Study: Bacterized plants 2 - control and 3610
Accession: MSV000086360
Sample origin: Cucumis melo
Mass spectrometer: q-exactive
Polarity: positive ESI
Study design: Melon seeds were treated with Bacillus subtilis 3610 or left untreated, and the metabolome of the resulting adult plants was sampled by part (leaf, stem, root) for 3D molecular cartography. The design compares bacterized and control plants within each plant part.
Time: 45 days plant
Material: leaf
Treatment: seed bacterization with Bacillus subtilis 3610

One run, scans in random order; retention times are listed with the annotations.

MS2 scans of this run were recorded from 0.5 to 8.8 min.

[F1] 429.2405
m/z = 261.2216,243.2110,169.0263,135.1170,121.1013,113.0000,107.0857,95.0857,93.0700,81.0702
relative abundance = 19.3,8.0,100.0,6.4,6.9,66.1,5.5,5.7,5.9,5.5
assignment = C18H29O+,C18H27+,C4H10O5P+,C10H15+,C9H13+,CH6O4P+,C8H11+,C7H11+,C7H9+,C6H9+
Call: Ion formula C22H38O6P+; adduct and structure open. Another ion of the same compound would help confirm this. Elutes at 301 s.

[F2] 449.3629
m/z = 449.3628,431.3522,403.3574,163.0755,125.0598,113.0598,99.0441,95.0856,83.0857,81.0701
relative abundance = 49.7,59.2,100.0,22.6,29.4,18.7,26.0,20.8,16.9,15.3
assignment = C28H49O4+ (precursor),C28H47O3+ loss of H2O,C27H47O2+ loss of CH2O2,C10H11O2+,C7H9O2+,C6H9O2+,C5H7O2+,C7H11+,C6H11+,C6H9+
Call: Ion formula C28H49O4+; adduct and structure open. Elutes at 359 s.

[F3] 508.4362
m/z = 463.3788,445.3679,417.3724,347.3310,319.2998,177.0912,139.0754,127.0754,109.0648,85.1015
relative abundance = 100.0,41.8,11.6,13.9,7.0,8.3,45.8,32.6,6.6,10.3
assignment = C29H51O4+ loss of C2H7N,C29H49O3+ loss of C2H9NO,C28H49O2+ loss of C3H9NO2,C24H43O+,C22H39O+,C11H13O2+,C8H11O2+,C7H11O2+,C7H9O+,C6H13+
Call: Tentative composition C31H58NO4+. Elutes at 363 s.

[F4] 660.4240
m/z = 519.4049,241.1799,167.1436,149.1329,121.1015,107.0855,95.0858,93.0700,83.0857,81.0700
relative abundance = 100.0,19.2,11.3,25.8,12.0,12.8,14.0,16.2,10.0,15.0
assignment = C32H55O5+,C14H25O3+,C11H19O+,C11H17+,C9H13+,C8H11+,C7H11+,C7H9+,C6H11+,C6H9+
Call: Ion formula C34H63NO9P+; adduct and structure open. Elutes at 317 s.

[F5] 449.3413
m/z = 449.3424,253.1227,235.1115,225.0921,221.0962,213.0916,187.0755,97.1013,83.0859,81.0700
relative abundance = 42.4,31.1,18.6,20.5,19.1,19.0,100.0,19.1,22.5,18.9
assignment = C31H45O2+ (precursor),C17H17O2+,C17H15O+,C15H13O2+,C16H13O+,C14H13O2+,C12H11O2+,C7H13+,C6H11+,C6H9+
Call: Ion C31H45O2+, likely [M+H]+ of C31H44O2; structure open. Class: Prenol lipids. Elutes at 380 s.
Structure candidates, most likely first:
- CC(=CCC1=C(C)C(=O)c2ccccc2C1=O)CCC=C(C)CCCC(C)CCCC(C)C as [M+H]+ 0.30
- CC1=C(C=CC(C)(O)CCCC(C)CCCC(C)CCCC(C)C)C(=O)c2ccccc2C1=O as [M+H-H2O]+ 0.04
- other 0.66

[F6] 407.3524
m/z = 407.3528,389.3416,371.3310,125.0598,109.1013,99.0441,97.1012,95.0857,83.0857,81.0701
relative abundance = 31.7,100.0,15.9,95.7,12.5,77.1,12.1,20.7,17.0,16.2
assignment = C26H47O3+ (precursor),C26H45O2+ loss of H2O,C26H43O+ loss of 2 H2O,C7H9O2+,C8H13+,C5H7O2+,C7H13+,C7H11+,C6H11+,C6H9+
Call: Ion formula C26H47O3+; adduct and structure open. Elutes at 371 s.

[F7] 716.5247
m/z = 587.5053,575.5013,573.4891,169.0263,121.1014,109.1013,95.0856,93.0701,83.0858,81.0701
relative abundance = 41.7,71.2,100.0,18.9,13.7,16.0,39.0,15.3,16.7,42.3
assignment = C38H67O4+,-,C37H65O4+,C4H10O5P+,C9H13+,C8H13+,C7H11+,C7H9+,C6H11+,C6H9+
Call: Ion formula C39H75NO8P+; adduct and structure open. Elutes at 330 s.

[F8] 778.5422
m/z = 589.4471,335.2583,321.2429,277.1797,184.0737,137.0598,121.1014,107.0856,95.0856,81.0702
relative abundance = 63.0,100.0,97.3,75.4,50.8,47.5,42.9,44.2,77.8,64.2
assignment = -,C21H35O3+,C20H33O3+,C17H25O3+,C5H15NO4P+,C8H9O2+,C9H13+,C8H11+,C7H11+,C6H9+
Call: phosphatidylcholine; PC 36:6; C44H76NO8P; [M+H]+. Elutes at 362 s.

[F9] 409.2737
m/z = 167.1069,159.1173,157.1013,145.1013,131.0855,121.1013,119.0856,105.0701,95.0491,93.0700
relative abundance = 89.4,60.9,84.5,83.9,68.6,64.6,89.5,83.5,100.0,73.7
assignment = C10H15O2+,C12H15+,C12H13+,C11H13+,C10H11+,C9H13+,C9H11+,C8H9+,-,C7H9+
Call: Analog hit: Canrenoic acid | CC12CCC(=O)C=C1C=CC1C2CCC2(C)C1CCC2(O)CCC(=O)O | [M+H-H2O]+ | delta +68.0626 | +C5H8. Ion formula C27H37O3+. The scaffold is a hypothesis. Elutes at 307 s.

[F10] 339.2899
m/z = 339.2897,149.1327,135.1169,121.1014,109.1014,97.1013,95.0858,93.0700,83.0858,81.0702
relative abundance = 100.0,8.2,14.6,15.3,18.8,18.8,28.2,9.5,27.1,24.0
assignment = C21H39O3+ (precursor),C11H17+,C10H15+,C9H13+,C8H13+,C7H13+,C7H11+,C7H9+,C6H11+,C6H9+
Call: Ion formula C21H39O3+; adduct and structure open. Elutes at 322 s.

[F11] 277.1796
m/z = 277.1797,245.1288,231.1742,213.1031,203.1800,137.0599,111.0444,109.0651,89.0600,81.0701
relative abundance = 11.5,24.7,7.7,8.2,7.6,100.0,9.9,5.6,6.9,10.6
assignment = C17H25O3+ (precursor),-,C16H23O+ loss of CH2O2,-,C15H23+ loss of C2H2O3,C8H9O2+,C6H7O2+,C7H9O+,-,C6H9+
Call: Ion formula C17H25O3+; adduct and structure open. Elutes at 299 s.

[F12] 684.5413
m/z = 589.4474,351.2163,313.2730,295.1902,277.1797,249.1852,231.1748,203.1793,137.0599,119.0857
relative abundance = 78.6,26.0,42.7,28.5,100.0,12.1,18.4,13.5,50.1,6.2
assignment = C36H61O6+ loss of C3H13NO2,C20H31O5+,-,C17H27O4+,C17H25O3+,C16H25O2+,C16H23O+,C15H23+,C8H9O2+,C9H11+
Call: Ion C39H74NO8+, likely [M+NH4]+ of C39H70O8; structure open. Elutes at 373 s.
Structure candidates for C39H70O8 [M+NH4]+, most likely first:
- CCCCCCCCCCCCCCCC(=O)OCC(CO)OC(=O)CCCCCCC1C(=O)CC(O)C1C=CC(O)CCCCC 0.05
- CCCCCCCCCCCCCCC(OCOC)C1CCC(C2CCC(CCCCCC(CC3=CC(C)OC3=O)OCOC)O2)O1 0.04
- CCCCCCCCCCCCCCC(O)C1CCC(C(O)CCCCC(O)CCCCCC(CC2=CC(C)OC2=O)OC(C)=O)O1 0.04
- other 0.87

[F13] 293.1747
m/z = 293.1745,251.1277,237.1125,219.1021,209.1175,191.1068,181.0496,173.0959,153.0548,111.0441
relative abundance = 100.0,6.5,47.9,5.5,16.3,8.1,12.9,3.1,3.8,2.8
assignment = C17H25O4+ (precursor),C14H19O4+ loss of C3H6,C13H17O4+ loss of C4H8,C13H15O3+ loss of C4H10O,C12H17O3+ loss of C5H8O,C12H15O2+,C9H9O4+,C12H13O+,C8H9O3+,C6H7O2+
Call: Ion formula C17H25O4+; adduct and structure open. Elutes at 317 s.

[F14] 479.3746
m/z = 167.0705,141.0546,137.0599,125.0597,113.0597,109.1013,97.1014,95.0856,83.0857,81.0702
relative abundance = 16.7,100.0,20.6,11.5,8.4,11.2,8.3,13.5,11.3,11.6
assignment = C9H11O3+,C7H9O3+,C8H9O2+,C7H9O2+,C6H9O2+,C8H13+,C7H13+,C7H11+,C6H11+,C6H9+
Call: Ion formula C29H51O5+; adduct and structure open. Elutes at 342 s.

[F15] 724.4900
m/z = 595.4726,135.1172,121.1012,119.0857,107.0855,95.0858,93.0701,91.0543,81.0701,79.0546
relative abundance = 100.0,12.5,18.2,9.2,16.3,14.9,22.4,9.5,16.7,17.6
assignment = C35H66NO4P+•,C10H15+,C9H13+,C9H11+,C8H11+,C7H11+,C7H9+,C7H7+,C6H9+,C6H7+
Call: Ion formula C38H72NNaO8P+; adduct and structure open. Another ion of the same compound would help confirm this. Elutes at 440 s.

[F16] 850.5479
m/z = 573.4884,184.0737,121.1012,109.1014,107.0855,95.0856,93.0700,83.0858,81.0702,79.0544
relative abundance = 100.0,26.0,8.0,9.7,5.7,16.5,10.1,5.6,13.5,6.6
assignment = C37H65O4+,C5H15NO4P+,C9H13+,C8H13+,C8H11+,C7H11+,C7H9+,C6H11+,C6H9+,C6H7+
Call: Ion formula C43H81NO13P+; adduct and structure open. Class: Glycerophospholipids. Elutes at 323 s.

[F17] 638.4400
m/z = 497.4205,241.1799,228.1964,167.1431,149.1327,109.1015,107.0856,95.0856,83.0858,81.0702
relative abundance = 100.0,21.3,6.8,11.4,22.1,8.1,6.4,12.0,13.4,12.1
assignment = C30H57O5+,C14H25O3+,C13H26NO2+,C11H19O+,C11H17+,C8H13+,C8H11+,C7H11+,C6H11+,C6H9+
Call: Ion formula C32H65NO9P+; adduct and structure open. Elutes at 333 s.

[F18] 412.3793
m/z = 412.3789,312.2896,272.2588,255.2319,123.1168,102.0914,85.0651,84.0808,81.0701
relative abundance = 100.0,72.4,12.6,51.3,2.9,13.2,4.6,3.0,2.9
assignment = C25H50NO3+ (precursor),C19H38NO2+,C16H34NO2+,C16H31O2+,C9H15+,C5H12NO+,C5H9O+,C5H10N+,C6H9+
Call: Ion C25H50NO3+, likely [M+H]+ of C25H49NO3; structure open. Elutes at 318 s.
Structure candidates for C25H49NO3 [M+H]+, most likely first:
- CCCCCCCCCCCCCC(=O)OCCN1C(C)(C)CC(O)CC1(C)C (in silico) 0.18
- other 0.82

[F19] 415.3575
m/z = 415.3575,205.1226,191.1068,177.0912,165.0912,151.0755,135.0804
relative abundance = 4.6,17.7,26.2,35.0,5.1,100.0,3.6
assignment = C28H47O2+ (precursor),C13H17O2+,C12H15O2+,C11H13O2+,C10H13O2+,C9H11O2+,-
Call: Tentative composition C28H47O2+. Elutes at 377 s.

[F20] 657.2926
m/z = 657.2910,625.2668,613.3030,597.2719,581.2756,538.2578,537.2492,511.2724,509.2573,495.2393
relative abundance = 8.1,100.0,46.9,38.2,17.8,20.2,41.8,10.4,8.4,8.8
assignment = C36H41N4O8+ (precursor),C35H37N4O7+ loss of CH4O,C35H41N4O6+ loss of CO2,C34H37N4O6+ loss of C2H4O2,C34H37N4O5+ loss of C2H4O3,-,-,-,-,C30H31N4O3+
Call: Ion C36H41N4O8+, likely [M+H]+ of C36H40N4O8; structure open. Class: Tetrapyrroles and derivatives. Elutes at 346 s.

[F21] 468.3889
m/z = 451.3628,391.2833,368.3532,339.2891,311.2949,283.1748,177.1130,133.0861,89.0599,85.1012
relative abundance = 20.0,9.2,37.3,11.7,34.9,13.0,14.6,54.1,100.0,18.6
assignment = C24H51O7+ loss of NH3,-,C23H46NO2+,C21H39O3+,-,C12H27O7+,-,-,-,C6H13+
Call: Ion formula C24H54NO7+; adduct and structure open. Elutes at 328 s.

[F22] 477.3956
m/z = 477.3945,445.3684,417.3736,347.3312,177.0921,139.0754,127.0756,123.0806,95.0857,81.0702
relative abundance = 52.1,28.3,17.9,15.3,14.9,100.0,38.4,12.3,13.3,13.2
assignment = C30H53O4+ (precursor),C29H49O3+ loss of CH4O,C28H49O2+ loss of C2H4O2,C24H43O+,C11H13O2+,C8H11O2+,C7H11O2+,C8H11O+,C7H11+,C6H9+
Call: Ion formula C30H53O4+; adduct and structure open. Elutes at 358 s.

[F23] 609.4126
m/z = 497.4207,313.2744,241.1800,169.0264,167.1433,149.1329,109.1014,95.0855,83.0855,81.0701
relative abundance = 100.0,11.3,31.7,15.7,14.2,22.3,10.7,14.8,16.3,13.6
assignment = C30H57O5+,C19H37O3+,C14H25O3+,C4H10O5P+,C11H19O+,C11H17+,C8H13+,C7H11+,C6H11+,C6H9+
Call: Ion C31H62O9P+, likely [M+H]+ of C31H61O9P; structure open. Elutes at 459 s.
Structure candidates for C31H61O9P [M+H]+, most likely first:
- CCCCCCCCCCCCCCCC(=O)OCC(COP(=O)(O)OC)OC(=O)CCCCCCCCCCO (in silico) 0.16
- CCCCCCCCCCCCCCCC(=O)OC(COC(=O)CCCCCCCCCCO)COP(=O)(O)OC (in silico) 0.03
- other 0.81

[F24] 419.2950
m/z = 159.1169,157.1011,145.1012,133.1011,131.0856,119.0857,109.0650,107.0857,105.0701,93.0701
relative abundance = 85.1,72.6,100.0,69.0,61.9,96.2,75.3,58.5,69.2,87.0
assignment = C12H15+,C12H13+,C11H13+,C10H13+,C10H11+,C9H11+,C7H9O+,C8H11+,C8H9+,C7H9+
Call: Tentative composition C29H39O2+. Elutes at 312 s.

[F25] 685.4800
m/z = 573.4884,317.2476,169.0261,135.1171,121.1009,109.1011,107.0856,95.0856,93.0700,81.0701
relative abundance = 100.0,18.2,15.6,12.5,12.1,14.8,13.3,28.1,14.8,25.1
assignment = C37H65O4+,C21H33O2+,C4H10O5P+,C10H15+,C9H13+,C8H13+,C8H11+,C7H11+,C7H9+,C6H9+
Call: Ion C38H70O8P+, likely [M+H]+ of C38H69O8P; structure open. Elutes at 327 s.
Structure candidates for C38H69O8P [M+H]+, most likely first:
- CCC=CCC=CCC=CCCCCCCCC(=O)OC(COC(=O)CCCCCCCCCCCCCCC)COP(=O)(O)OC 0.30
- CCC=CCC=CCC=CCCCCCCCC(=O)OCC(COP(=O)(O)OC)OC(=O)CCCCCCCCCCCCCCC (in silico) 0.05
- other 0.65

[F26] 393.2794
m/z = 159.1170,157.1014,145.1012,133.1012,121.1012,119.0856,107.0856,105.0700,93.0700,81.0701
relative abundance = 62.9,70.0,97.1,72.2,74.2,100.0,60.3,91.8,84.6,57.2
assignment = C12H15+,C12H13+,C11H13+,C10H13+,C9H13+,C9H11+,C8H11+,C8H9+,C7H9+,C6H9+
Call: Ion C27H37O2+, likely [M+H]+ of C27H36O2; structure open. Elutes at 330 s.
Structure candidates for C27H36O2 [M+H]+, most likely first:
- 3-hydroxy-10'-apo-alpha-carotenal, CC(C=CC=O)=CC=CC=C(C)C=CC=C(C)C=CC1C(C)=CC(O)CC1(C)C 0.37
- other 0.63

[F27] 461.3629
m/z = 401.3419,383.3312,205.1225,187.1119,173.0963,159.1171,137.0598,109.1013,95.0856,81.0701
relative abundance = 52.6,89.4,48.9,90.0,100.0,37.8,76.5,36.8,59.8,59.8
assignment = C27H45O2+ loss of C2H4O2,C27H43O+ loss of C2H6O3,C13H17O2+,C13H15O+,C12H13O+,C12H15+,C8H9O2+,C8H13+,C7H11+,C6H9+
Call: Ion formula C29H49O4+; adduct and structure open. Elutes at 365 s.

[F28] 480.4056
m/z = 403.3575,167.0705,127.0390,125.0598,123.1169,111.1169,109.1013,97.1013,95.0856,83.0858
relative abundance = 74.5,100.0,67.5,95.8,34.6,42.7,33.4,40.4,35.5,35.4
assignment = C27H47O2+ loss of C2H7NO2,C9H11O3+,C6H7O3+,C7H9O2+,C9H15+,C8H15+,C8H13+,C7H13+,C7H11+,C6H11+
Call: Ion formula C29H54NO4+; adduct and structure open. Elutes at 372 s.

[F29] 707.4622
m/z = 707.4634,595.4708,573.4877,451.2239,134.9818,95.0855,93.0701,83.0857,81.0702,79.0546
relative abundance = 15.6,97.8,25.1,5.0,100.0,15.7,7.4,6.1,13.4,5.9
assignment = C38H69NaO8P+ (precursor),-,-,C22H37NaO6P+,CH5NaO4P+,C7H11+,C7H9+,C6H11+,C6H9+,C6H7+
Call: Ion C38H69NaO8P+, likely [M+Na]+ of C38H69O8P; structure open. Elutes at 403 s.
Structure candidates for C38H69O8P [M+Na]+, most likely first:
- CCC=CCC=CCC=CCCCCCCCC(=O)OC(COC(=O)CCCCCCCCCCCCCCC)COP(=O)(O)OC 0.30
- CCC=CCC=CCC=CCCCCCCCC(=O)OCC(COP(=O)(O)OC)OC(=O)CCCCCCCCCCCCCCC (in silico) 0.04
- CCCCC=CCC=CCCCCCCCC(=O)OC(COC(=O)CCCCCCCC=CCCCCCCC)COP(=O)(O)OC 0.03
- other 0.63

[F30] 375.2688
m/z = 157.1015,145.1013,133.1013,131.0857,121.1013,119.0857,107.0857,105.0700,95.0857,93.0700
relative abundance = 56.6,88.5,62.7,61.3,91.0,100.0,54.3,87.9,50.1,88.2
assignment = C12H13+,C11H13+,C10H13+,C10H11+,C9H13+,C9H11+,C8H11+,C8H9+,C7H11+,C7H9+
Call: Tentative composition C27H35O+. Elutes at 329 s.

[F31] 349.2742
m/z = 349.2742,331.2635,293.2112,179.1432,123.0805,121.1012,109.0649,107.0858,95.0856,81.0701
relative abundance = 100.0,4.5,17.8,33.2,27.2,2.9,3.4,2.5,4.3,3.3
assignment = C22H37O3+ (precursor),C22H35O2+ loss of H2O,C18H29O3+ loss of C4H8,C12H19O+,C8H11O+,C9H13+,C7H9O+,C8H11+,C7H11+,C6H9+
Call: Ion C22H37O3+, likely [M+H]+ of C22H36O3; structure open. Elutes at 324 s.
Structure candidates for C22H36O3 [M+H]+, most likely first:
- CCCC=Cc1oc(CCCCCCCCCCC(=O)O)c(C)c1C 0.41
- other 0.59

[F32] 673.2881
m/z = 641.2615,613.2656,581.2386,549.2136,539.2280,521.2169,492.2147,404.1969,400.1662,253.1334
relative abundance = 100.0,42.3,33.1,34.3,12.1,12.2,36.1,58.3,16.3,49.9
assignment = C35H37N4O8+ loss of CH4O,C34H37N4O7+ loss of C2H4O2,C33H33N4O6+ loss of C3H8O3,C31H33O9+,-,C30H33O8+,-,C24H26N3O3+,C24H22N3O3+,C16H17N2O+
Call: Ion C36H41N4O9+, likely [M+H]+ of C36H40N4O9; structure open. Class: Tetrapyrroles and derivatives. Elutes at 318 s.

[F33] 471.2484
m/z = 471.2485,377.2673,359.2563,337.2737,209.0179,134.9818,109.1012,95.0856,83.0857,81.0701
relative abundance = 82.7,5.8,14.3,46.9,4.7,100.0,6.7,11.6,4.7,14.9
assignment = C22H41NaO7P+ (precursor),C21H38NaO4+ loss of CH3O3P,C21H36NaO3+,C21H37O3+,C4H11NaO6P+,CH5NaO4P+,C8H13+,C7H11+,C6H11+,C6H9+
Call: Ion C22H41NaO7P+, likely [M+Na]+ of C22H41O7P; structure open. Elutes at 311 s.
Structure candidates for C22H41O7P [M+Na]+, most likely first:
- CCCCCC=CCC=CCCCCCCCC(=O)OCC(O)COP(=O)(O)OC 0.43
- CCCCCC=CCC=CCCCCCCCC(=O)OC(CO)COP(=O)(O)OC (in silico) 0.06
- other 0.51

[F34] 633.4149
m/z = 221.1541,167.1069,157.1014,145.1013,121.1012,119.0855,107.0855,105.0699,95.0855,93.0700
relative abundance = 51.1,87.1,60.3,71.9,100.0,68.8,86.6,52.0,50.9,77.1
assignment = C14H21O2+,C10H15O2+,C12H13+,C11H13+,C9H13+,C9H11+,C8H11+,C8H9+,C7H11+,C7H9+
Call: Tentative composition C40H57O6+. Elutes at 335 s.

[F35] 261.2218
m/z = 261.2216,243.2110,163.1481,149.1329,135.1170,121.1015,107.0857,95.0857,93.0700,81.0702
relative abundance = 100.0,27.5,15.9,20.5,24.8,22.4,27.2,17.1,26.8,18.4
assignment = C18H29O+ (precursor),C18H27+ loss of H2O,C12H19+ loss of C6H10O,C11H17+,C10H15+,C9H13+,C8H11+,C7H11+,C7H9+,C6H9+
Call: Ion formula C18H29O+; adduct and structure open. Elutes at 301 s.
